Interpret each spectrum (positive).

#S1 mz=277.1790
MAJOR, 20-100%: 121.1012 [C9H13+]	123.0805 [C8H11O+]	213.1638 [C16H21+ (loss of CH2O2 + H2O)]	231.1744 [C16H23O+ (loss of CH2O2)]	277.1793 [C17H25O3+ precursor]. MINOR, 0-20%: 95.0856 [C7H11+]	97.0648 [C6H9O+]	109.0648 [C7H9O+]	139.1118 [C9H15O+]	232.1779.
Annotation: Ion formula C17H25O3+; adduct and structure open. Confidence 1.00. It comes off at 196 s.

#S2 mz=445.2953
MAJOR, 20-100%: 81.0701 [C6H9+]	95.0856 [C7H11+]	99.0806 [C6H11O+]	109.1013 [C8H13+]	113.0962 [C7H13O+]	202.0841	381.2786 [C26H37O2+ (loss of CH2O2 + H2O)]	409.2718 [C27H37O3+ (loss of 2 H2O)]	427.2825 [C27H39O4+ (loss of H2O)]	428.2852.
Annotation: Tentative composition C27H41O5+. Confidence 0.81. It comes off at 200 s.

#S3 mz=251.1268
MAJOR, 20-100%: 137.0598 [C8H9O2+]	233.1174 [C14H17O3+ (loss of H2O)]. MINOR, 0-20%: 56.9653	81.0700 [C6H9+]	97.0648 [C6H9O+]	138.0632	145.1013 [C11H13+]	189.0908 [C12H13O2+ (loss of C2H6O2)]	215.1072 [C14H15O2+ (loss of 2 H2O)]	234.1207.
Annotation: Ion formula C14H19O4+; adduct and structure open. Class: Benzopyrans. Confidence 1.00. It comes off at 201 s.

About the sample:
Source: Rattus norvegicus
MS platform: Q Exactive
Material: feces
Title: ONR RatStudy
Keywords: Sleep Deprivation
